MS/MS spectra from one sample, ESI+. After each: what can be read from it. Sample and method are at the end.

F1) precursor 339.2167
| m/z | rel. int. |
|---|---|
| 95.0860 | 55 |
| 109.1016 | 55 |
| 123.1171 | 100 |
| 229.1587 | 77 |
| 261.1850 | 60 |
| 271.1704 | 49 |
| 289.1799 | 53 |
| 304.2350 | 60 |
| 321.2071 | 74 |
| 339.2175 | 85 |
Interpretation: Composition C19H31O5+; not identified further. Confidence 1.00. Elutes at 10.2 min.
Fragment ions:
95.0860 = C7H11+
109.1016 = C8H13+
123.1171 = C9H15+
229.1587 = C16H21O+
261.1850 = C17H25O2+ (C2H6O3 lost)
271.1704 = C18H23O2+ (CH8O3 lost)
289.1799 = C18H25O3+ (CH6O2 lost)
321.2071 = C19H29O4+ (H2O lost)
339.2175 = C19H31O5+ precursor

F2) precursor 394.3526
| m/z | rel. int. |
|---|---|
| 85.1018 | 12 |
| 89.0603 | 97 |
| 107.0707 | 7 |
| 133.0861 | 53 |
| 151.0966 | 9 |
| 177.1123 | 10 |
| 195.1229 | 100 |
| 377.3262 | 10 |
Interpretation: C21H48NO5+; most likely C21H44O5 as [M+NH4]+. No structure assigned. Likely class: Organooxygen compounds. Confidence 0.98. Elutes at 11.0 min.
Structure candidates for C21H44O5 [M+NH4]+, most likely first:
2-[2-[2-(2-tridecoxyethoxy)ethoxy]ethoxy]ethanol, CCCCCCCCCCCCCOCCOCCOCCOCCO: 13%
2-[2-[2-(2-tridecan-7-yloxyethoxy)ethoxy]ethoxy]ethanol, CCCCCCC(CCCCCC)OCCOCCOCCOCCO: 6%
CCCCCCCCCCCC(C)OCCOCCOCCOCCO (in silico): 4%
something else: 77%
Fragment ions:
85.1018 = C6H13+
107.0707 = C4H11O3+
151.0966 = C6H15O4+
195.1229 = C8H19O5+
377.3262 = C21H45O5+ (NH3 lost)

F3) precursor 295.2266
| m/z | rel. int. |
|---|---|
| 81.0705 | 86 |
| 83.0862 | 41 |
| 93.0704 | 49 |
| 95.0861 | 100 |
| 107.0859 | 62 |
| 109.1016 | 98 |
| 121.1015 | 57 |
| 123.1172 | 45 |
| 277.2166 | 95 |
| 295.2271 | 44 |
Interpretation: Composition C18H31O3+; not identified further. Confidence 1.00. Elutes at 10.5 min.
Fragment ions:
81.0705 = C6H9+
83.0862 = C6H11+
93.0704 = C7H9+
95.0861 = C7H11+
107.0859 = C8H11+
109.1016 = C8H13+
123.1172 = C9H15+
277.2166 = C18H29O2+ (H2O lost)
295.2271 = C18H31O3+ precursor

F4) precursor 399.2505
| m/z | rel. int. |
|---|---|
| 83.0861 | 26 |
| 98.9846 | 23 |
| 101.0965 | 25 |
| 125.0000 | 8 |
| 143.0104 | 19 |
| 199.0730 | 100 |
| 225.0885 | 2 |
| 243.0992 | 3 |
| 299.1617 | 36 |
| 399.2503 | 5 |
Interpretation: Putatively Tri(butoxyethyl)phosphate (C18H39O7P, [M+H]+): C(C)CCOCCOP(=O)(OCCOCCCC)OCCOCCCC. Belongs to Organic acids and derivatives > Organic phosphoric acids and derivatives. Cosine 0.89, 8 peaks. Elutes at 10.4 min.
Fragment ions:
83.0861 = C6H11+
98.9846 = H4O4P+
101.0965 = C6H13O+ from *CCOCCCC
125.0000 = C2H6O4P+
143.0104 = C2H8O5P+
199.0730 = C6H16O5P+
225.0885 = C8H18O5P+
243.0992 = C8H20O6P+
299.1617 = C12H28O6P+ from *OP(=O)(OCCOCCCC)OCCOCCCC
399.2503 = C18H40O7P+ precursor

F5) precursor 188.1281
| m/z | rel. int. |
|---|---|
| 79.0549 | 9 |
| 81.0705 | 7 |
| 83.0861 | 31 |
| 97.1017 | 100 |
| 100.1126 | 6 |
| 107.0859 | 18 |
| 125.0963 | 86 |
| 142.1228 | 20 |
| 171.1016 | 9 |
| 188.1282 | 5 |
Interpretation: Composition C9H18NO3+; not identified further. Confidence 1.00. Elutes at 10.7 min.
Fragment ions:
79.0549 = C6H7+
81.0705 = C6H9+
83.0861 = C6H11+
97.1017 = C7H13+ (C2H5NO3 lost)
100.1126 = C6H14N+ (C3H4O3 lost)
107.0859 = C8H11+ (CH7NO3 lost)
125.0963 = C8H13O+ (CH5NO2 lost)
142.1228 = C8H16NO+ (CH2O2 lost)
171.1016 = C9H15O3+ (NH3 lost)
188.1282 = C9H18NO3+ precursor

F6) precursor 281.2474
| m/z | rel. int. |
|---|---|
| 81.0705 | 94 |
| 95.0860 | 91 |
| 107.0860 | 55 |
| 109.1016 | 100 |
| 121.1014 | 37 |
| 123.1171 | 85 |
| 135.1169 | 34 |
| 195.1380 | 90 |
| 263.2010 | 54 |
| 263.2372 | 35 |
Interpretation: Composition C18H33O2+; not identified further. Likely class: Fatty Acyls. Confidence 1.00. Elutes at 10.5 min.
Fragment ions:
81.0705 = C6H9+
95.0860 = C7H11+
107.0860 = C8H11+
109.1016 = C8H13+
123.1171 = C9H15+
135.1169 = C10H15+
195.1380 = C12H19O2+ (C6H14 lost)
263.2372 = C18H31O+ (H2O lost)

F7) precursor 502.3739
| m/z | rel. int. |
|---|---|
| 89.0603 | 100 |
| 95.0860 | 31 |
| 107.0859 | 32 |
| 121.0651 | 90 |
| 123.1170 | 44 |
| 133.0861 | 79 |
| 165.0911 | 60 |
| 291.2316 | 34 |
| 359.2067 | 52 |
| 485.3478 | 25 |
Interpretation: Composition C27H52NO7+; not identified further. Likely class: Benzene and substituted derivatives. Confidence 1.00. Elutes at 10.7 min.
Fragment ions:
95.0860 = C7H11+
107.0859 = C8H11+
121.0651 = C8H9O+
123.1170 = C9H15+
165.0911 = C10H13O2+
359.2067 = C18H31O7+
485.3478 = C27H49O7+ (NH3 lost)

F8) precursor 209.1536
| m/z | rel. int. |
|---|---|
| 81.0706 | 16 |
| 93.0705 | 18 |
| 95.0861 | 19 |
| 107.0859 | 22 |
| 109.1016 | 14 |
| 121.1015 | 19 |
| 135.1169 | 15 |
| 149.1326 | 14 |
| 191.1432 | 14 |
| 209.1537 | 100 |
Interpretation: Composition C13H21O2+; not identified further. Confidence 1.00. Elutes at 10.3 min.
Fragment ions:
81.0706 = C6H9+
93.0705 = C7H9+
95.0861 = C7H11+
107.0859 = C8H11+
109.1016 = C8H13+
135.1169 = C10H15+ (C3H6O2 lost)
149.1326 = C11H17+ (C2H4O2 lost)
191.1432 = C13H19O+ (H2O lost)
209.1537 = C13H21O2+ precursor

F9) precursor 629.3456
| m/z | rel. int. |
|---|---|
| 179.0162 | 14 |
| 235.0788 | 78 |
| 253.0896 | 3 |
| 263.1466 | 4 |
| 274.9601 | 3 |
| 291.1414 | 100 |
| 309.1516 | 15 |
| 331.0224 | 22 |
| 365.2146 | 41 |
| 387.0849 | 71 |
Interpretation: Unknown. Elutes at 11.0 min.

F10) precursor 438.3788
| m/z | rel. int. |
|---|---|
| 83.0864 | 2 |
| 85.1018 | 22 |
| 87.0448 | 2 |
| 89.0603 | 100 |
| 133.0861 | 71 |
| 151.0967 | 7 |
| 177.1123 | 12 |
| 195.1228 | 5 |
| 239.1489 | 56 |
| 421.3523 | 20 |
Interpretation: C23H52NO6+; most likely C23H48O6 as [M+NH4]+. No structure assigned. Likely class: Organooxygen compounds. Confidence 0.99. Elutes at 10.9 min.
Structure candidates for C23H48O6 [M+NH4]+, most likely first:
2-[2-[2-[2-(2-tridecoxyethoxy)ethoxy]ethoxy]ethoxy]ethanol, CCCCCCCCCCCCCOCCOCCOCCOCCOCCO: 30%
something else: 70%
Fragment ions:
85.1018 = C6H13+
151.0967 = C6H15O4+
195.1228 = C8H19O5+
239.1489 = C10H23O6+
421.3523 = C23H49O6+ (NH3 lost)

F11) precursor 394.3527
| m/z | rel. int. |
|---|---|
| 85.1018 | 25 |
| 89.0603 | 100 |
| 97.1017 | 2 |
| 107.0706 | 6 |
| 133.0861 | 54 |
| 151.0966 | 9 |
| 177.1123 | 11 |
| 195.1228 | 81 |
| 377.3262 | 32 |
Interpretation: C21H48NO5+; most likely C21H44O5 as [M+NH4]+. No structure assigned. Likely class: Organooxygen compounds. Confidence 0.96. Elutes at 10.9 min.
Structure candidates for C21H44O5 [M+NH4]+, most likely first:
2-[2-[2-(2-tridecoxyethoxy)ethoxy]ethoxy]ethanol, CCCCCCCCCCCCCOCCOCCOCCOCCO: 13%
2-[2-[2-(2-tridecan-7-yloxyethoxy)ethoxy]ethoxy]ethanol, CCCCCCC(CCCCCC)OCCOCCOCCOCCO: 6%
CCCCCCCCCCCC(C)OCCOCCOCCOCCO (in silico): 4%
something else: 77%
Fragment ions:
85.1018 = C6H13+
107.0706 = C4H11O3+
151.0966 = C6H15O4+
195.1228 = C8H19O5+
377.3262 = C21H45O5+ (NH3 lost)

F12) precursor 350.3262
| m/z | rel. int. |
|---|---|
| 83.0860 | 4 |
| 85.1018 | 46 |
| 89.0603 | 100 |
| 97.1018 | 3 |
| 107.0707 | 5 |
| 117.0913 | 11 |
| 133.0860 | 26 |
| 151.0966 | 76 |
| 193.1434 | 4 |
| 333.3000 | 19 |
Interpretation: C19H44NO4+; most likely C19H40O4 as [M+NH4]+. No structure assigned. Likely class: Organooxygen compounds. Confidence 0.93. Elutes at 11.1 min.
Structure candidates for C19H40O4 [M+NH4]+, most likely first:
2-[2-(2-tridecoxyethoxy)ethoxy]ethanol, CCCCCCCCCCCCCOCCOCCOCCO: 46%
2-[2-[2-(11-methyldodecoxy)ethoxy]ethoxy]ethanol, CC(C)CCCCCCCCCCOCCOCCOCCO: 5%
CCCCCCCCCCCCOCCCOCCOCCO (in silico): 3%
something else: 46%
Fragment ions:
85.1018 = C6H13+
107.0707 = C4H11O3+
117.0913 = C6H13O2+
151.0966 = C6H15O4+
193.1434 = C9H21O4+
333.3000 = C19H41O4+ (NH3 lost)

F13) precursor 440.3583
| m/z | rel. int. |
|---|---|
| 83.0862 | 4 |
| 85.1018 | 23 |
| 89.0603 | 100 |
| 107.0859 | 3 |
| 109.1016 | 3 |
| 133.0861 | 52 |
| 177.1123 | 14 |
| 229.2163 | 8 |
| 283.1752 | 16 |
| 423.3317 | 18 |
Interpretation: C22H50NO7+; most likely C22H46O7 as [M+NH4]+. No structure assigned. Likely class: Organooxygen compounds. Confidence 0.98. Elutes at 10.3 min.
Structure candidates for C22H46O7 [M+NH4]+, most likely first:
CCCCCCCCCCOCCOCCOCCOCCOCCOCCO: 45%
CC(C)CCCCCCCOCCOCCOCCOCCOCCOCCO: 6%
something else: 49%
Fragment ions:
85.1018 = C6H13+
89.0603 = C4H9O2+
177.1123 = C8H17O4+
229.2163 = C14H29O2+
283.1752 = C12H27O7+
423.3317 = C22H47O7+ (NH3 lost)

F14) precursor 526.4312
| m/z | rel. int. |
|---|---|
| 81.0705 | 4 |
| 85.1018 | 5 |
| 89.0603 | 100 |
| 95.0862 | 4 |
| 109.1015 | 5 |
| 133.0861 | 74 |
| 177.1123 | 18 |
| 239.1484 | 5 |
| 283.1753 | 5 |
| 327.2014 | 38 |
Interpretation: C27H60NO8+; most likely C27H56O8 as [M+NH4]+. No structure assigned. Likely class: Organooxygen compounds. Confidence 0.97. Elutes at 11.0 min.
Structure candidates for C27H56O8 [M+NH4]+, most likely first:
CCCCCCCCCCCCCOCCOCCOCCOCCOCCOCCOCCO: 19%
CCCCCCCCCCCC(C)OCCOCCOCCOCCOCCOCCOCCO (in silico): 10%
something else: 71%
Fragment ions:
81.0705 = C6H9+
85.1018 = C6H13+
95.0862 = C7H11+
109.1015 = C8H13+
283.1753 = C12H27O7+
327.2014 = C14H31O8+

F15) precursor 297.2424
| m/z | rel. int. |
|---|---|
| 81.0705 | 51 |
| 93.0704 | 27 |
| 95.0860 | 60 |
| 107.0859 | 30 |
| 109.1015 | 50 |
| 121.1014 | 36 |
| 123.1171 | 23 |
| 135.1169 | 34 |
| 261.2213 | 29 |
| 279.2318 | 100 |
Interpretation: Composition C18H33O3+; not identified further. Confidence 1.00. Elutes at 10.5 min.
Fragment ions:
81.0705 = C6H9+
93.0704 = C7H9+
95.0860 = C7H11+
107.0859 = C8H11+
109.1015 = C8H13+
123.1171 = C9H15+
135.1169 = C10H15+
261.2213 = C18H29O+ (2 H2O lost)
279.2318 = C18H31O2+ (H2O lost)

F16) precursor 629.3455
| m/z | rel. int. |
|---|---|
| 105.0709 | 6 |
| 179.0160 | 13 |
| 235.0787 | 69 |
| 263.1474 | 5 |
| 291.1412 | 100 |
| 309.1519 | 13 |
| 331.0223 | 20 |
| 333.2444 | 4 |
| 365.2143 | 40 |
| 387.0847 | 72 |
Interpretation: No annotation. Elutes at 11.1 min.

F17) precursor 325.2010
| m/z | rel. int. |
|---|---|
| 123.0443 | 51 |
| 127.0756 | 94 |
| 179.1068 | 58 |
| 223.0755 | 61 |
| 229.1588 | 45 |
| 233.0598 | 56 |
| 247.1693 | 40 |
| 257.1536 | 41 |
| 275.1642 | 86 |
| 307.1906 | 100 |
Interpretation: C18H29O5+; most likely C18H28O5 as [M+H]+. No structure assigned. Confidence 0.92. Elutes at 10.2 min.
Fragment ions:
123.0443 = C7H7O2+
127.0756 = C7H11O2+
179.1068 = C11H15O2+
229.1588 = C16H21O+ (C2H8O4 lost)
247.1693 = C16H23O2+ (C2H6O3 lost)
257.1536 = C17H21O2+ (CH8O3 lost)
275.1642 = C17H23O3+ (CH6O2 lost)
307.1906 = C18H27O4+ (H2O lost)

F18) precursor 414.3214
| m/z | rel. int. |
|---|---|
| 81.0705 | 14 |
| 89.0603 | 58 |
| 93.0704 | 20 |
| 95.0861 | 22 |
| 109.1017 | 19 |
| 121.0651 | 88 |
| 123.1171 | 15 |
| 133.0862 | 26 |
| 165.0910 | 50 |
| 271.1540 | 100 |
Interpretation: Composition C23H44NO5+; not identified further. Confidence 1.00. Elutes at 10.8 min.
Fragment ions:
81.0705 = C6H9+
93.0704 = C7H9+
95.0861 = C7H11+
109.1017 = C8H13+
121.0651 = C8H9O+
123.1171 = C9H15+
165.0910 = C10H13O2+
271.1540 = C14H23O5+

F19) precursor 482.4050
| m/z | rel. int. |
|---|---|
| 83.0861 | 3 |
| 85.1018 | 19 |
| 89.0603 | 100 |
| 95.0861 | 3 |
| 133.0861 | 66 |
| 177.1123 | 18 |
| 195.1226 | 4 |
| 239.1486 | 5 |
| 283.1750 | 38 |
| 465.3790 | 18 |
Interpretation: C25H56NO7+; most likely C25H52O7 as [M+NH4]+. No structure assigned. Likely class: Organooxygen compounds. Confidence 0.99. Elutes at 10.9 min.
Structure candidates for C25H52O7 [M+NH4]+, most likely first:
CCCCCCCCCCCCCOCCOCCOCCOCCOCCOCCO: 30%
CC(C)CCCCCCCCCCOCCOCCOCCOCCOCCOCCO: 9%
something else: 61%
Fragment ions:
85.1018 = C6H13+
195.1226 = C8H19O5+
239.1486 = C10H23O6+
283.1750 = C12H27O7+
465.3790 = C25H53O7+ (NH3 lost)

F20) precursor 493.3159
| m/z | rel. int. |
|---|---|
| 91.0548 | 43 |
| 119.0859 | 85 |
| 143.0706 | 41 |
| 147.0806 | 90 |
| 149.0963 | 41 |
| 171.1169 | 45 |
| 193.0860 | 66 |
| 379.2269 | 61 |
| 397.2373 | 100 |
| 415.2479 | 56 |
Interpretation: Composition C28H45O7+; not identified further. Confidence 0.96. Elutes at 10.9 min.
Fragment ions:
91.0548 = C7H7+
119.0859 = C9H11+
143.0706 = C7H11O3+
147.0806 = C10H11O+
149.0963 = C10H13O+
171.1169 = C13H15+
193.0860 = C11H13O3+
379.2269 = C25H31O3+
397.2373 = C25H33O4+ (C3H12O3 lost)
415.2479 = C25H35O5+ (C3H10O2 lost)

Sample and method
Study organism: Lingulodinium
MS platform: Q Exactive
Setting: coastal pier, red tide bloom
Method: positive mode
Material: sea spray aerosol (PPL extracted)
Dataset: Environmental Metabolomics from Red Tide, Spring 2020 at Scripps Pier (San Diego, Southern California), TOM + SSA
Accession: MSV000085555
